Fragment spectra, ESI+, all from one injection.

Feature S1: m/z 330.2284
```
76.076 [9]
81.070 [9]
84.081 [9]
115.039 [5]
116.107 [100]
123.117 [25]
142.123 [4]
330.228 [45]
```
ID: C17H32NO5+; most likely C17H31NO5 as [M+H]+. No structure assigned. Class: Fatty Acyls. (p = 0.97). Elutes at 2.1 min.
Annotated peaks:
76.076 = C3H10NO+
81.070 = C6H9+
84.081 = C5H10N+
115.039 = C5H7O3+
116.107 = C6H14NO+
123.117 = C9H15+
330.228 = C17H32NO5+ (precursor)
Chance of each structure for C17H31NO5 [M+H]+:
COCCN1C(C)(C)CC(OC(=O)CCCC(=O)O)CC1(C)C (in silico): 9%
COCCN1C(C)(C)CC(OC(=O)CCC(=O)OC)CC1(C)C (in silico): 6%
none of these: 85%

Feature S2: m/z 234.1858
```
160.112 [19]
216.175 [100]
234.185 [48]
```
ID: C15H24NO+; most likely C15H23NO as [M+H]+. No structure assigned. (p = 0.99). Elutes at 2.4 min.
Annotated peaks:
160.112 = C11H14N+ (loss of C4H10O)
216.175 = C15H22N+ (loss of H2O)
234.185 = C15H24NO+ (precursor)
Chance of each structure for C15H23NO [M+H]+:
Cananodine, Cc1ccc2c(n1)CC(C(C)(C)O)CCC2C: 10%
none of these: 90%

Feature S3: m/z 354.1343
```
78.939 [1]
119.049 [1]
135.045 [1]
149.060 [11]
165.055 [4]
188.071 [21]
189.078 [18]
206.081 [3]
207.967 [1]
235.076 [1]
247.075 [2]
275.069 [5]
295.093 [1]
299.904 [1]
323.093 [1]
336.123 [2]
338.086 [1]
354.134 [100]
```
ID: [M+H]+ of Protopine (C20H19NO5); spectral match. CN1CCc2cc3c(cc2C(=O)Cc2ccc4c(c2C1)OCO4)OCO3. Compound class: Alkaloids and derivatives / Protopine alkaloids. Elutes at 2.7 min.
Annotated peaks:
135.045 = C8H7O2+
149.060 = C9H9O2+
165.055 = C9H9O3+
188.071 = C11H10NO2+
189.078 = C11H11NO2+•
206.081 = C11H12NO3+
247.075 = C17H11O2+
275.069 = C18H11O3+ (loss of C2H9NO2)
323.093 = C19H15O5+ (loss of CH5N)
336.123 = C20H18NO4+ (loss of H2O)
354.134 = C20H20NO5+ (precursor)

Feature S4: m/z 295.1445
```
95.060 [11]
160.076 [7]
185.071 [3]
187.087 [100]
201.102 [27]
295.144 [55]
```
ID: C18H19N2O2+; most likely C18H18N2O2 as [M+H]+. No structure assigned. (p = 0.96). Elutes at 2.8 min.
Annotated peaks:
95.060 = C5H7N2+
160.076 = C10H10NO+
187.087 = C11H11N2O+
201.102 = C12H13N2O+ (loss of C6H6O)
295.144 = C18H19N2O2+ (precursor)
Chance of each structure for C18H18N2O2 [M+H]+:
COc1ccc(Cc2nc[nH]c2Cc2ccc(O)cc2)cc1 (in silico): 12%
COc1ccc(C(Cc2ccc(O)cc2)c2cnc[nH]2)cc1 (in silico): 3%
none of these: 85%

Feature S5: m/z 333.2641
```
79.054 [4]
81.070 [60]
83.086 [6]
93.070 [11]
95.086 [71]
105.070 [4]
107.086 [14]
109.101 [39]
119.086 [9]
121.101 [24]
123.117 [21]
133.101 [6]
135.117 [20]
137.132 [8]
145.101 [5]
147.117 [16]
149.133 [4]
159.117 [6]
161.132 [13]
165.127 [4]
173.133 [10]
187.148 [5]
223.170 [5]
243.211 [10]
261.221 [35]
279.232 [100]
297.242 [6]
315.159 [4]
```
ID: C18H37O5+; most likely C18H36O5 as [M+H]+. No structure assigned. Class: Fatty Acyls. (p = 1.00). Elutes at 3.7 min.
Annotated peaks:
79.054 = C6H7+
81.070 = C6H9+
83.086 = C6H11+
93.070 = C7H9+
95.086 = C7H11+
105.070 = C8H9+
107.086 = C8H11+
109.101 = C8H13+
119.086 = C9H11+
121.101 = C9H13+
123.117 = C9H15+
133.101 = C10H13+
135.117 = C10H15+
137.132 = C10H17+
145.101 = C11H13+
147.117 = C11H15+
149.133 = C11H17+
159.117 = C12H15+
161.132 = C12H17+
165.127 = C11H17O+
173.133 = C13H17+
243.211 = C18H27+ (loss of H10O5)
261.221 = C18H29O+ (loss of H8O4)
279.232 = C18H31O2+ (loss of 3 H2O)
297.242 = C18H33O3+ (loss of 2 H2O)

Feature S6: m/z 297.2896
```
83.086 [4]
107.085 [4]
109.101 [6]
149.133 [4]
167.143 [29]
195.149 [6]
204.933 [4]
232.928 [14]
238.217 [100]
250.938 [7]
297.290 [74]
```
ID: Composition C18H37N2O+; not identified further. (p = 1.00). Elutes at 3.8 min.
Annotated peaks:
83.086 = C6H11+
109.101 = C8H13+
149.133 = C11H17+
167.143 = C11H19O+
238.217 = C15H28NO+ (loss of C3H9N)
297.290 = C18H37N2O+ (precursor)

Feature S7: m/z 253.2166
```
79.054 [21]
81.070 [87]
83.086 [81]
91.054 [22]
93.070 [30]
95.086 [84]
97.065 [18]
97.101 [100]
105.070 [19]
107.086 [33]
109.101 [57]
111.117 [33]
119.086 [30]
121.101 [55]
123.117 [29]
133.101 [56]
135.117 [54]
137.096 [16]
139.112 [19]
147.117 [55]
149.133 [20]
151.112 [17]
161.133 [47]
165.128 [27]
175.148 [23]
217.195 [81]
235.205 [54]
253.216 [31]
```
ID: Composition C16H29O2+; not identified further. Class: Fatty Acyls. (p = 1.00). Elutes at 3.9 min.
Annotated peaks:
79.054 = C6H7+
81.070 = C6H9+
83.086 = C6H11+
91.054 = C7H7+
93.070 = C7H9+
95.086 = C7H11+
97.065 = C6H9O+
97.101 = C7H13+
105.070 = C8H9+
107.086 = C8H11+
109.101 = C8H13+
111.117 = C8H15+
119.086 = C9H11+
121.101 = C9H13+
123.117 = C9H15+
133.101 = C10H13+
135.117 = C10H15+
137.096 = C9H13O+
139.112 = C9H15O+
149.133 = C11H17+
151.112 = C10H15O+
165.128 = C11H17O+ (loss of C5H12O)
175.148 = C13H19+ (loss of C3H10O2)
217.195 = C16H25+ (loss of 2 H2O)
235.205 = C16H27O+ (loss of H2O)
253.216 = C16H29O2+ (precursor)

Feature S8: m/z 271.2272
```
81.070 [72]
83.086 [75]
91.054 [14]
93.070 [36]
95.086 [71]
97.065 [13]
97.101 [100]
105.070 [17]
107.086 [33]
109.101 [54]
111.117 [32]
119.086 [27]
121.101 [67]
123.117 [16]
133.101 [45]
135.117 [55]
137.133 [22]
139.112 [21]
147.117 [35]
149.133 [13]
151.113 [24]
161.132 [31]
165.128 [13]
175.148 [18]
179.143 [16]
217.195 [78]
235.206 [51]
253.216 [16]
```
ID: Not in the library, but it fragments like 12-Hydroxy lauric acid (O=C(O)CCCCCCCCCCCO) offset by +54.0470 = +C4H6. That gives C16H30O3 ([M+H]+). The formula is firmer than the structure. Elutes at 3.9 min.
Annotated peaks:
81.070 = C6H9+
83.086 = C6H11+
93.070 = C7H9+
95.086 = C7H11+
97.065 = C6H9O+
97.101 = C7H13+
107.086 = C8H11+
109.101 = C8H13+
111.117 = C8H15+
121.101 = C9H13+
123.117 = C9H15+
133.101 = C10H13+
135.117 = C10H15+
137.133 = C10H17+
139.112 = C9H15O+
147.117 = C11H15+
149.133 = C11H17+
175.148 = C13H19+ (loss of C3H12O3)
217.195 = C16H25+ (loss of 3 H2O)
235.206 = C16H27O+ (loss of 2 H2O)
253.216 = C16H29O2+ (loss of H2O)

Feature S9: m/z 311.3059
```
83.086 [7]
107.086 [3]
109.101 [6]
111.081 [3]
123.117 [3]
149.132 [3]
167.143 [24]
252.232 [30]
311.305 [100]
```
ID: Composition C19H39N2O+; not identified further. (p = 0.95). Elutes at 3.9 min.
Annotated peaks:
83.086 = C6H11+
107.086 = C8H11+
109.101 = C8H13+
111.081 = C7H11O+
123.117 = C9H15+
149.132 = C11H17+
167.143 = C11H19O+
252.232 = C16H30NO+ (loss of C3H9N)
311.305 = C19H39N2O+ (precursor)

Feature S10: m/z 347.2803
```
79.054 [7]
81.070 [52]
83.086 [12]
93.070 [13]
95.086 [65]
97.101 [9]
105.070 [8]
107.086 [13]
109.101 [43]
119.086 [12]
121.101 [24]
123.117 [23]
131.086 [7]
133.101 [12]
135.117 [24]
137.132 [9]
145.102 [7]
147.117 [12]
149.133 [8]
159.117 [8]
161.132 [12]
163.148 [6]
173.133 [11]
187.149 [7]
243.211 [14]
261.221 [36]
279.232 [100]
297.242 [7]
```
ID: C19H39O5+; most likely C19H38O5 as [M+H]+. No structure assigned. Class: Fatty Acyls. (p = 1.00). Elutes at 4.4 min.
Annotated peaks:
79.054 = C6H7+
81.070 = C6H9+
83.086 = C6H11+
93.070 = C7H9+
95.086 = C7H11+
97.101 = C7H13+
105.070 = C8H9+
107.086 = C8H11+
109.101 = C8H13+
119.086 = C9H11+
121.101 = C9H13+
123.117 = C9H15+
131.086 = C10H11+
133.101 = C10H13+
135.117 = C10H15+
137.132 = C10H17+
145.102 = C11H13+
147.117 = C11H15+
149.133 = C11H17+
159.117 = C12H15+
161.132 = C12H17+
163.148 = C12H19+
173.133 = C13H17+
187.149 = C14H19+
243.211 = C18H27+
261.221 = C18H29O+ (loss of CH10O4)
279.232 = C18H31O2+ (loss of CH8O3)
297.242 = C18H33O3+ (loss of CH6O2)
Chance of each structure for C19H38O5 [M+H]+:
methyl 9,10,18-trihydroxyoctadecanoate, COC(=O)CCCCCCCC(O)C(O)CCCCCCCCO: 4%
9,18-dihydroxy-10-methoxyoctadecanoic acid, COC(CCCCCCCCO)C(O)CCCCCCCC(=O)O: 4%
10,18-dihydroxy-9-methoxyoctadecanoic acid, COC(CCCCCCCC(=O)O)C(O)CCCCCCCCO: 4%
none of these: 88%

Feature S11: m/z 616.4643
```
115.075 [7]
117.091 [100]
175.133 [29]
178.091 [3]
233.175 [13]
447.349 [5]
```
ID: [M+NH4]+ of C30H62O11: PPG (10), CC(O)COC(C)COC(C)COC(C)COC(C)COC(C)COC(C)COC(C)COC(C)COC(C)CO, or an isomer much like it. Class: Organooxygen compounds. (p = 0.93). Elutes at 4.4 min.
Annotated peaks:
115.075 = C6H11O2+
117.091 = C6H13O2+
175.133 = C9H19O3+
233.175 = C12H25O4+
Chance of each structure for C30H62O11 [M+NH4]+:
PPG (10), CC(O)COC(C)COC(C)COC(C)COC(C)COC(C)COC(C)COC(C)COC(C)COC(C)CO: 47%
CC(O)COC(C)COC(C)COC(C)COC(C)COCC(C)OCC(C)OCC(C)OCC(C)OCC(C)O: 10%
none of these: 43%

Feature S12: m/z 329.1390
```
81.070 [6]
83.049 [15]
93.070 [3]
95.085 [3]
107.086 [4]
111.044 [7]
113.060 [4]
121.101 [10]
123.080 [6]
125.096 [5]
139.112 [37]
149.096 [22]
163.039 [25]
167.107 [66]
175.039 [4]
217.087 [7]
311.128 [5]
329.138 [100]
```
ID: Composition C19H21O5+; not identified further. Class: Coumarins and derivatives. (p = 1.00). Elutes at 4.4 min.
Annotated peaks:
81.070 = C6H9+
83.049 = C5H7O+
93.070 = C7H9+
95.085 = C7H11+
107.086 = C8H11+
111.044 = C6H7O2+
113.060 = C6H9O2+
121.101 = C9H13+
123.080 = C8H11O+
125.096 = C8H13O+
139.112 = C9H15O+
149.096 = C10H13O+
163.039 = C9H7O3+
167.107 = C10H15O2+
175.039 = C10H7O3+
217.087 = C13H13O3+
311.128 = C19H19O4+ (loss of H2O)
329.138 = C19H21O5+ (precursor)

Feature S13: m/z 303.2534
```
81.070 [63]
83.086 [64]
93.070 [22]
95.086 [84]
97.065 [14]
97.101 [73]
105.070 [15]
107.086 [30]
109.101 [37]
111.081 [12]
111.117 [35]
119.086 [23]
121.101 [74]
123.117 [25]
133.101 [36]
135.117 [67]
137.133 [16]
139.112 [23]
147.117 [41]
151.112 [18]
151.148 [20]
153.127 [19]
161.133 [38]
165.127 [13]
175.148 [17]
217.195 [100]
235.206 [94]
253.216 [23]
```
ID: C17H35O4+; most likely C17H34O4 as [M+H]+. No structure assigned. Class: Fatty Acyls. (p = 0.99). Elutes at 4.6 min.
Annotated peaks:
81.070 = C6H9+
83.086 = C6H11+
93.070 = C7H9+
95.086 = C7H11+
97.065 = C6H9O+
97.101 = C7H13+
105.070 = C8H9+
107.086 = C8H11+
109.101 = C8H13+
111.081 = C7H11O+
111.117 = C8H15+
119.086 = C9H11+
121.101 = C9H13+
123.117 = C9H15+
133.101 = C10H13+
135.117 = C10H15+
137.133 = C10H17+
139.112 = C9H15O+
147.117 = C11H15+
151.112 = C10H15O+
151.148 = C11H19+
153.127 = C10H17O+
161.133 = C12H17+
165.127 = C11H17O+
217.195 = C16H25+ (loss of CH10O4)
235.206 = C16H27O+ (loss of CH8O3)
253.216 = C16H29O2+ (loss of CH6O2)
Chance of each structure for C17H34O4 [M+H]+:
methyl 10,16-dihydroxyhexadecanoate, COC(=O)CCCCCCCCC(O)CCCCCCO: 28%
methyl 9,16-dihydroxyhexadecanoate, COC(=O)CCCCCCCC(O)CCCCCCCO: 14%
methyl 7,16-dihydroxyhexadecanoate, COC(=O)CCCCCC(O)CCCCCCCCCO: 4%
methyl 8,16-dihydroxyhexadecanoate, COC(=O)CCCCCCC(O)CCCCCCCCO: 3%
none of these: 51%

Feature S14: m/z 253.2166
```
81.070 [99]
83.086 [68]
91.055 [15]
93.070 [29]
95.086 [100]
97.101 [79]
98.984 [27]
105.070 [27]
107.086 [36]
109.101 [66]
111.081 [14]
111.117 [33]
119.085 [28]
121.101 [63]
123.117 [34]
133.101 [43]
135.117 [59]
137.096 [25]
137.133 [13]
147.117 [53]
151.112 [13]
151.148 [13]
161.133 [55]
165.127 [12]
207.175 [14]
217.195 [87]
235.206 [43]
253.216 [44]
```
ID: Composition C16H29O2+; not identified further. (p = 1.00). Elutes at 4.6 min.
Annotated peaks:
81.070 = C6H9+
83.086 = C6H11+
91.055 = C7H7+
93.070 = C7H9+
95.086 = C7H11+
97.101 = C7H13+
105.070 = C8H9+
107.086 = C8H11+
109.101 = C8H13+
111.081 = C7H11O+
111.117 = C8H15+
119.085 = C9H11+
121.101 = C9H13+
123.117 = C9H15+
133.101 = C10H13+
135.117 = C10H15+
137.096 = C9H13O+
137.133 = C10H17+
151.112 = C10H15O+
151.148 = C11H19+
165.127 = C11H17O+ (loss of C5H12O)
207.175 = C14H23O+ (loss of C2H6O)
217.195 = C16H25+ (loss of 2 H2O)
235.206 = C16H27O+ (loss of H2O)
253.216 = C16H29O2+ (precursor)

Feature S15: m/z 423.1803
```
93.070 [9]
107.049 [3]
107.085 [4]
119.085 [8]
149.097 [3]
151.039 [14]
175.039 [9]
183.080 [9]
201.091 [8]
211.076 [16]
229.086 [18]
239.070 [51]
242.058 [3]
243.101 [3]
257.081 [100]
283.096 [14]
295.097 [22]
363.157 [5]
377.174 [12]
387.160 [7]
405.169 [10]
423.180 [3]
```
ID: Composition C25H27O6+; not identified further. (p = 0.92). Elutes at 4.7 min.
Annotated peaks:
93.070 = C7H9+
119.085 = C9H11+
151.039 = C8H7O3+
175.039 = C10H7O3+
183.080 = C13H11O+
201.091 = C13H13O2+
211.076 = C14H11O2+
229.086 = C14H13O3+
239.070 = C15H11O3+
257.081 = C15H13O4+
283.096 = C17H15O4+
295.097 = C18H15O4+
377.174 = C24H25O4+ (loss of CH2O2)
387.160 = C25H23O4+ (loss of 2 H2O)
405.169 = C25H25O5+ (loss of H2O)
423.180 = C25H27O6+ (precursor)

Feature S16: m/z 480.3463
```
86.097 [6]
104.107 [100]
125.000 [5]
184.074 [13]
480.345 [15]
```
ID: Composition C24H51NO6P+; not identified further. Class: Glycerophospholipids. (p = 1.00). Elutes at 5.0 min.
Annotated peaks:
86.097 = C5H12N+
104.107 = C5H14NO+
125.000 = C2H6O4P+
184.074 = C5H15NO4P+
480.345 = C24H51NO6P+ (precursor)

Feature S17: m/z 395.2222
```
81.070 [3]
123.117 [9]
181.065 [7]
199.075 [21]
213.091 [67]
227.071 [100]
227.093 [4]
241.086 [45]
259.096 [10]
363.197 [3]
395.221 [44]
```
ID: Composition C25H31O4+; not identified further. (p = 0.99). Elutes at 5.1 min.
Annotated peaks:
123.117 = C9H15+
181.065 = C13H9O+
199.075 = C13H11O2+
213.091 = C14H13O2+
227.071 = C14H11O3+
241.086 = C15H13O3+
259.096 = C15H15O4+
395.221 = C25H31O4+ (precursor)

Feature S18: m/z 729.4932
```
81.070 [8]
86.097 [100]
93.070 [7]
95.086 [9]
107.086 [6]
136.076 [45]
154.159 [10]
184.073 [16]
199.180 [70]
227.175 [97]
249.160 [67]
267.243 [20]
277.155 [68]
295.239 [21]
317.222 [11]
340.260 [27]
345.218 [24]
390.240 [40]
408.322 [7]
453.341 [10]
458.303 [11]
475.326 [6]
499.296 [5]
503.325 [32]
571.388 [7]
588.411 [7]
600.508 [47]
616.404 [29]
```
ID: C39H65N6O7+; most likely C39H64N6O7 as [M+H]+. No structure assigned. Class: Carboxylic acids and derivatives. (p = 0.98). Elutes at 5.1 min.
Annotated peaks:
81.070 = C6H9+
86.097 = C5H12N+
93.070 = C7H9+
95.086 = C7H11+
107.086 = C8H11+
136.076 = C8H10NO+
154.159 = C10H20N+
184.073 = C7H10N3O3+
199.180 = C11H23N2O+
227.175 = C12H23N2O2+
249.160 = C14H21N2O2+
267.243 = C16H31N2O+
277.155 = C15H21N2O3+
295.239 = C17H31N2O2+
317.222 = C19H29N2O2+
340.260 = C18H34N3O3+
345.218 = C20H29N2O3+
390.240 = C21H32N3O4+
408.322 = C23H42N3O3+
458.303 = C26H40N3O4+
503.325 = C27H43N4O5+
588.411 = C32H54N5O5+
616.404 = C33H54N5O6+

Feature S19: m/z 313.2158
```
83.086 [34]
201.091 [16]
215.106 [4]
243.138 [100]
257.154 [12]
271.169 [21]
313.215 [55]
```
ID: Composition C21H29O2+; not identified further. (p = 0.98). Elutes at 5.5 min.
Annotated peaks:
83.086 = C6H11+
201.091 = C13H13O2+
215.106 = C14H15O2+ (loss of C7H14)
243.138 = C16H19O2+ (loss of C5H10)
257.154 = C17H21O2+ (loss of C4H8)
271.169 = C18H23O2+ (loss of C3H6)
313.215 = C21H29O2+ (precursor)
Chance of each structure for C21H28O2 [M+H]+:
COc1cc2c(OC)cc3c(c2cc1C(C)C)CCCC3(C)C: 7%
COc1cc2c3c(cc(OC)c2cc1C(C)C)C(C)(C)CCC3: 5%
COc1c(C(C)C)cc2ccc3c(c2c1OC)CCCC3(C)C: 5%
COc1cc2c(cc1C(C)C)C(=O)C=C1C(C)(C)CCCC12C: 3%
none of these: 80%

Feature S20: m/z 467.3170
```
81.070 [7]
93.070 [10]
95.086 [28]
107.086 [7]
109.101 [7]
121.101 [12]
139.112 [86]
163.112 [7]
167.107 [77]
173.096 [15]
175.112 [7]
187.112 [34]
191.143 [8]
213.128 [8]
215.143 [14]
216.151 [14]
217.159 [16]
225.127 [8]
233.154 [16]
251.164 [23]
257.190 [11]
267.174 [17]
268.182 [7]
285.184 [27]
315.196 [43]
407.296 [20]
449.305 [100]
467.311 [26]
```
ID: Composition C30H43O4+; not identified further. (p = 0.99). Elutes at 5.6 min.
Annotated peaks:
81.070 = C6H9+
93.070 = C7H9+
95.086 = C7H11+
107.086 = C8H11+
109.101 = C8H13+
121.101 = C9H13+
139.112 = C9H15O+
163.112 = C11H15O+
167.107 = C10H15O2+
173.096 = C12H13O+
175.112 = C12H15O+
187.112 = C13H15O+
191.143 = C13H19O+
213.128 = C15H17O+
215.143 = C15H19O+
216.151 = C15H20O+•
217.159 = C15H21O+
225.127 = C16H17O+
233.154 = C15H21O2+
251.164 = C15H23O3+
257.190 = C18H25O+
267.174 = C19H23O+
285.184 = C19H25O2+
315.196 = C20H27O3+
407.296 = C28H39O2+ (loss of C2H4O2)
449.305 = C30H41O3+ (loss of H2O)
467.311 = C30H43O4+ (precursor)

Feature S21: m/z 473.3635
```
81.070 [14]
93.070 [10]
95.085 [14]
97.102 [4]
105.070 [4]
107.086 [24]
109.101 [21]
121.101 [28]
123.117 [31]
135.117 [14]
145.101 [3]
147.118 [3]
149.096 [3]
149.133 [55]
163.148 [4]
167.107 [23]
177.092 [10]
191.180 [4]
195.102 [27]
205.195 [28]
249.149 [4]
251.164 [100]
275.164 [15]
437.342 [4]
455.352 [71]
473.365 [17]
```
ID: Level 3: related to the [M+H-H2O]+ ion of Asiatic Acid, CC1CCC2(C(=O)O)CCC3(C)C(=CCC4C5(C)CC(O)C(O)C(C)(CO)C5CCC43C)C2C1C, with +H2 (+2.0157 Da). That gives C30H49O4+. Likely change: two more hydrogens (a reduced form). The scaffold is a hypothesis. Elutes at 5.7 min.
Annotated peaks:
81.070 = C6H9+
93.070 = C7H9+
95.085 = C7H11+
97.102 = C7H13+
105.070 = C8H9+
107.086 = C8H11+
109.101 = C8H13+
121.101 = C9H13+
123.117 = C9H15+
135.117 = C10H15+
145.101 = C11H13+
149.096 = C10H13O+
149.133 = C11H17+
163.148 = C12H19+
167.107 = C10H15O2+
177.092 = C11H13O2+
191.180 = C14H23+
195.102 = C11H15O3+
205.195 = C15H25+
249.149 = C15H21O3+
251.164 = C15H23O3+
455.352 = C30H47O3+ (loss of H2O)
473.365 = C30H49O4+ (precursor)

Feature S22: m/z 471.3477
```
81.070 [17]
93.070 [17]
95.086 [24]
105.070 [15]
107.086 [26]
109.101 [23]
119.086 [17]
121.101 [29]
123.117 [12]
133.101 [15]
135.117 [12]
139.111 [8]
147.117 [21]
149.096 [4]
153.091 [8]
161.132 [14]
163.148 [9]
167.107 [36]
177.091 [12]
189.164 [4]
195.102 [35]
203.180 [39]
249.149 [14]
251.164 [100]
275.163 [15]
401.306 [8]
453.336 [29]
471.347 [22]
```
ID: Composition C30H47O4+; not identified further. (p = 1.00). Elutes at 5.7 min.
Annotated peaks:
81.070 = C6H9+
93.070 = C7H9+
95.086 = C7H11+
105.070 = C8H9+
107.086 = C8H11+
109.101 = C8H13+
119.086 = C9H11+
121.101 = C9H13+
123.117 = C9H15+
133.101 = C10H13+
135.117 = C10H15+
139.111 = C9H15O+
147.117 = C11H15+
149.096 = C10H13O+
153.091 = C9H13O2+
161.132 = C12H17+
163.148 = C12H19+
167.107 = C10H15O2+
177.091 = C11H13O2+
189.164 = C14H21+
195.102 = C11H15O3+
203.180 = C15H23+
249.149 = C15H21O3+
251.164 = C15H23O3+
275.163 = C17H23O3+
401.306 = C26H41O3+ (loss of C4H6O)
453.336 = C30H45O3+ (loss of H2O)
471.347 = C30H47O4+ (precursor)

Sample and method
Listed for the study as a whole: Pseudomonas, Bacillus, Melon
Mass spectrometer: Q Exactive
Treatment: Pseudomonas 1606 and 3610 together
Material: soil
Project: bacterized plants
